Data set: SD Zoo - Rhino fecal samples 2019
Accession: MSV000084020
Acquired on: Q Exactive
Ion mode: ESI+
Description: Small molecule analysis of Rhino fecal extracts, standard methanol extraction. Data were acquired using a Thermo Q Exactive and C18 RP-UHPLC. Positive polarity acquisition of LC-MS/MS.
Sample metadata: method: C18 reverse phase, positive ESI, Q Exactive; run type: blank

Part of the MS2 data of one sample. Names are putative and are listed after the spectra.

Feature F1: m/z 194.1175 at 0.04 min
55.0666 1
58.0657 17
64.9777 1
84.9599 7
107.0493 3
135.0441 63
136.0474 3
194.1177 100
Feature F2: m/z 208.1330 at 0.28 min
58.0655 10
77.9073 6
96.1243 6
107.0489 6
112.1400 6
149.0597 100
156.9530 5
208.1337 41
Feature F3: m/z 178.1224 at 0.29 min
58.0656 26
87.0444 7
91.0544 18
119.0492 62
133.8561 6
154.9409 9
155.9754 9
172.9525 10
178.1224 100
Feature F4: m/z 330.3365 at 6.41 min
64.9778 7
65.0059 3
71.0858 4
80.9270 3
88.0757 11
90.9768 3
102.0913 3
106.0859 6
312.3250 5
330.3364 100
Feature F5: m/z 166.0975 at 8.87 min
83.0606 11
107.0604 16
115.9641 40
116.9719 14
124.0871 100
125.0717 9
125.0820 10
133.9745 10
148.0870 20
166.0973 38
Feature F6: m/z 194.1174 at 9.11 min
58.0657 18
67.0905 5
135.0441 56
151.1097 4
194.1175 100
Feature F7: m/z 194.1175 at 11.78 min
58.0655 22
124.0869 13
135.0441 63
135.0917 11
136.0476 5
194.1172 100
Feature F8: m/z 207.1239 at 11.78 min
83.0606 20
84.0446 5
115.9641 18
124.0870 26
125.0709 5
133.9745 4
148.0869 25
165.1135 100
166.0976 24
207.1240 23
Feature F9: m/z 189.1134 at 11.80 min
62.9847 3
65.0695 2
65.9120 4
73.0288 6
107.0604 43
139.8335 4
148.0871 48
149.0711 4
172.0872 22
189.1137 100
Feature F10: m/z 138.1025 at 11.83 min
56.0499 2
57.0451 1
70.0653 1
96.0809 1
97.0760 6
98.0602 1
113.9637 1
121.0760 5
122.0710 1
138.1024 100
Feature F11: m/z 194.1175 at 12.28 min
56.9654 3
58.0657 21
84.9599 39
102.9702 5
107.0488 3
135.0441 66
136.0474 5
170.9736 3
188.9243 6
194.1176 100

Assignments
F1 (194.1175): Composition C11H16NO2+; not identified further.
Candidates for C11H16NO2 [M]+, with the chance of each: (4-carboxyphenyl)methyl-trimethylazanium, C[N+](C)(C)Cc1ccc(C(=O)O)cc1 (0.32); (3-carboxyphenyl)methyl-trimethylazanium, C[N+](C)(C)Cc1cccc(C(=O)O)c1 (0.05); other (0.63)
Peak formulas, by exact mass: m/z 194.1177 C11H16NO2+ precursor; m/z 135.0441 C8H7O2+ (loss of C3H9N); m/z 107.0493 C7H7O+ (loss of C4H9NO); m/z 58.0657 C3H8N+
F2 (208.1330): Composition C12H18NO2+; not identified further.
Peak formulas, by exact mass: m/z 208.1337 C12H18NO2+ precursor; m/z 149.0597 C9H9O2+ (loss of C3H9N); m/z 107.0489 C7H7O+; m/z 58.0655 C3H8N+
F3 (178.1224): Composition C11H16NO+; not identified further.
Candidates for C11H16NO [M]+, with the chance of each: (3-formylphenyl)methyl-trimethylazanium, C[N+](C)(C)Cc1cccc(C=O)c1 (0.34); (2-formylphenyl)methyl-trimethylazanium, C[N+](C)(C)Cc1ccccc1C=O (0.27); trimethyl(phenacyl)azanium, C[N+](C)(C)CC(=O)c1ccccc1 (0.16); (4-formylphenyl)methyl-trimethylazanium, C[N+](C)(C)Cc1ccc(C=O)cc1 (0.04); other (0.19)
Peak formulas, by exact mass: m/z 178.1224 C11H16NO+ precursor; m/z 119.0492 C8H7O+ (loss of C3H9N); m/z 91.0544 C7H7+ (loss of C4H9NO); m/z 58.0656 C3H8N+
F4 (330.3365): Composition C20H44NO2+; not identified further. Estimated probability 0.98.
Peak formulas, by exact mass: m/z 330.3364 C20H44NO2+ precursor; m/z 312.3250 C20H42NO+ (loss of H2O); m/z 71.0858 C5H11+
F5 (166.0975): Likely formula C8H11N3O ([M+H]+, ion C8H12N3O+).
Peak formulas, by exact mass: m/z 166.0973 C8H12N3O+ precursor; m/z 148.0870 C8H10N3+ (loss of H2O); m/z 125.0717 C6H9N2O+ (loss of C2H3N); m/z 124.0871 C6H10N3+ (loss of C2H2O); m/z 107.0604 C6H7N2+ (loss of C2H5NO); m/z 83.0606 C4H7N2+ (loss of C4H5NO)
F6 (194.1174): Likely formula C11H15NO2 ([M+H]+, ion C11H16NO2+). Estimated probability 0.92.
Candidates for C11H15NO2 [M+H]+, with the chance of each: 1,3-Benzodioxolylbutanamine, CCC(N)Cc1ccc2c(c1)OCO2 (0.28); 3-[[ethyl(methyl)amino]methyl]benzoic acid, CCN(C)Cc1cccc(C(=O)O)c1 (0.04); CNC(C)Cc1cccc(C(=O)O)c1 (in silico) (0.03); other (0.65)
Peak formulas, by exact mass: m/z 194.1175 C11H16NO2+ precursor; m/z 135.0441 C8H7O2+ (loss of C3H9N); m/z 58.0657 C3H8N+
F7 (194.1175): Likely formula C11H15NO2 ([M+H]+, ion C11H16NO2+).
Candidates for C11H15NO2 [M+H]+, with the chance of each: 1,3-Benzodioxolylbutanamine, CCC(N)Cc1ccc2c(c1)OCO2 (0.08); CNC(C)Cc1cccc(C(=O)O)c1 (in silico) (0.04); other (0.88)
Peak formulas, by exact mass: m/z 194.1172 C11H16NO2+ precursor; m/z 135.0441 C8H7O2+ (loss of C3H9N); m/z 58.0655 C3H8N+
F8 (207.1239): Composition C10H15N4O+; not identified further.
Peak formulas, by exact mass: m/z 207.1240 C10H15N4O+ precursor; m/z 166.0976 C8H12N3O+ (loss of C2H3N); m/z 165.1135 C8H13N4+ (loss of C2H2O); m/z 148.0869 C8H10N3+ (loss of C2H5NO); m/z 125.0709 C6H9N2O+ (loss of C4H6N2); m/z 124.0870 C6H10N3+ (loss of C4H5NO); m/z 84.0446 C4H6NO+; m/z 83.0606 C4H7N2+
F9 (189.1134): Composition C10H13N4+; not identified further.
Peak formulas, by exact mass: m/z 189.1137 C10H13N4+ precursor; m/z 172.0872 C10H10N3+ (loss of NH3); m/z 148.0871 C8H10N3+ (loss of C2H3N); m/z 107.0604 C6H7N2+ (loss of C4H6N2)
F10 (138.1025): Composition C7H12N3+; not identified further.
Peak formulas, by exact mass: m/z 138.1024 C7H12N3+ precursor; m/z 122.0710 C6H8N3+ (loss of CH4); m/z 121.0760 C7H9N2+ (loss of NH3); m/z 97.0760 C5H9N2+ (loss of C2H3N); m/z 96.0809 C6H10N+ (loss of CH2N2); m/z 70.0653 C4H8N+ (loss of C3H4N2); m/z 57.0451 C2H5N2+ (loss of C5H7N); m/z 56.0499 C3H6N+ (loss of C4H6N2)
F11 (194.1175): Composition C11H16NO2+; not identified further. Estimated probability 1.00.
Candidates for C11H16NO2 [M]+, with the chance of each: (4-carboxyphenyl)methyl-trimethylazanium, C[N+](C)(C)Cc1ccc(C(=O)O)cc1 (0.32); (3-carboxyphenyl)methyl-trimethylazanium, C[N+](C)(C)Cc1cccc(C(=O)O)c1 (0.05); other (0.63)
Peak formulas, by exact mass: m/z 194.1176 C11H16NO2+ precursor; m/z 135.0441 C8H7O2+ (loss of C3H9N); m/z 107.0488 C7H7O+ (loss of C4H9NO); m/z 58.0657 C3H8N+
